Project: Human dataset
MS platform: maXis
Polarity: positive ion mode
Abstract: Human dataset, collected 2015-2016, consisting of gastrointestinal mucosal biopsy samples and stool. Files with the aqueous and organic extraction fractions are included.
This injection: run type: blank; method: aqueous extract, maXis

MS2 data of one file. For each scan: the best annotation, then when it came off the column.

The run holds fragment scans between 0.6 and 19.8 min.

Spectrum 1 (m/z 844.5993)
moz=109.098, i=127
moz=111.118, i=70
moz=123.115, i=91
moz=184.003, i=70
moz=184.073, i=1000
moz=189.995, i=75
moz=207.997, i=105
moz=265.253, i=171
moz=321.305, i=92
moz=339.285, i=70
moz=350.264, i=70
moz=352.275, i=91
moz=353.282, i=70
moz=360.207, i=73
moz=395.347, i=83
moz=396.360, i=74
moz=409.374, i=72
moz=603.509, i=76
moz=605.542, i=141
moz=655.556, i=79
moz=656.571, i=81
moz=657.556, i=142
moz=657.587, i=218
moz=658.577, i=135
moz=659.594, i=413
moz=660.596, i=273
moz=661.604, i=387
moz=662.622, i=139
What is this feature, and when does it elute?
Lipid: PS 40:2 (C46H86NO10P, [M+H]+). Only the total of carbons and double bonds is known. tR 11.2 min.
Peak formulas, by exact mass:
  659.594 = C43H79O4+
  658.577 = C42H76NO4+
  657.556 = C39H78O5P+
  656.571 = C39H79NO4P+
  603.509 = C35H72O5P+
  396.360 = C28H46N+
  265.253 = C18H33O+
  123.115 = C9H15+
  111.118 = C8H15+

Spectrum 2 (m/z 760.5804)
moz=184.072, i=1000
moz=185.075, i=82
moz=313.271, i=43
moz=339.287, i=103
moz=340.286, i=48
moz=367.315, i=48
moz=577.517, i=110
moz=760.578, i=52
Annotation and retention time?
Level 3: PC 34:1 | C42H82NO8P | [M+H]+. Only the total of carbons and double bonds is known. tR 10.9 min.
Peak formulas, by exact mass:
  760.578 = C42H83NO8P+ precursor
  577.517 = C37H69O4+
  340.286 = C20H38NO3+
  339.287 = C21H39O3+
  313.271 = C19H37O3+
  184.072 = C5H15NO4P+

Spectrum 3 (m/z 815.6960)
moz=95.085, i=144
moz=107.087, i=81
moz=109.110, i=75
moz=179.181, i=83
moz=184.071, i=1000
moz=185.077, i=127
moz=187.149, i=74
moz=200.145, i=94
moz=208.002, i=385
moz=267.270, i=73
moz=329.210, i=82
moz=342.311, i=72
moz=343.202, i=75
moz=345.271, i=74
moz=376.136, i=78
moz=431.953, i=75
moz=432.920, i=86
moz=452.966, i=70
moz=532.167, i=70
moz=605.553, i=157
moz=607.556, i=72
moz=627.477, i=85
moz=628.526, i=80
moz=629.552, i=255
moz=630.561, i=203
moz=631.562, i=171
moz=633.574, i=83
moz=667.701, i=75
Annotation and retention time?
Level 3: SM 42:1;O2 | C47H95N2O6P | [M+H]+. Sum composition; the individual chains are not resolved. tR 2.1 min.
Peak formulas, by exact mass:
  187.149 = C14H19+
  184.071 = C5H15NO4P+
  95.085 = C7H11+

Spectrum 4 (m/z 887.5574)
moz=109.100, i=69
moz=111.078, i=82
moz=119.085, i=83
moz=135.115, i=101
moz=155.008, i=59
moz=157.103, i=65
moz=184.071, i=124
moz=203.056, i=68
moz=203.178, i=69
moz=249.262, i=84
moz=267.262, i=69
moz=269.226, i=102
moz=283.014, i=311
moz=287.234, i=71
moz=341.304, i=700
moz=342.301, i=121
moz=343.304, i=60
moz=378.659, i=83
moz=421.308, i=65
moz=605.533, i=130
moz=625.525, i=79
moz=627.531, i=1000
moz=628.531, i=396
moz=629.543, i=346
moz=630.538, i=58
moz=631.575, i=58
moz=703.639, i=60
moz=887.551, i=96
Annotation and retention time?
Likely formula C47H83O13P ([M+H]+, ion C47H84O13P+). Likely class: Glycerophospholipids. Estimated probability 0.93. tR 6.6 min.
Peak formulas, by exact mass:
  627.531 = C41H71O4+
  625.525 = C38H74O4P+
  605.533 = C35H73O7+
  341.304 = C21H41O3+
  287.234 = C20H31O+
  283.014 = C15H8O4P+
  269.226 = C20H29+
  203.178 = C15H23+
  135.115 = C10H15+
  119.085 = C9H11+
  109.100 = C8H13+

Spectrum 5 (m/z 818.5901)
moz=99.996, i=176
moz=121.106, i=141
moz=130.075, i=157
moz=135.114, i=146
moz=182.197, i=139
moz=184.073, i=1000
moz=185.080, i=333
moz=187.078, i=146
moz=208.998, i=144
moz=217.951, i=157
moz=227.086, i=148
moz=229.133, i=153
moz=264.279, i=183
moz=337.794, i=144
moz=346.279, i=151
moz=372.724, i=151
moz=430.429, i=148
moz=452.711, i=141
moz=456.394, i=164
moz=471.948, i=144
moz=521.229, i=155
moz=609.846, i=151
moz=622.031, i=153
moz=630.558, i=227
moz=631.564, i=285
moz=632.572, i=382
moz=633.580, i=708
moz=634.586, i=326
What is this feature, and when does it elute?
PS 38:1, C44H84NO10P, [M+H]+; phosphatidylserine by its class-specific fragments. Sum composition; the individual chains are not resolved. tR 6.2 min.
Peak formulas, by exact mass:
  633.580 = C41H77O4+
  632.572 = C37H79NO4P+
  631.564 = C41H75O4+
  630.558 = C37H77NO4P+
  227.086 = C18H11+
  208.998 = C9H6O4P+
  185.080 = C9H13O4+
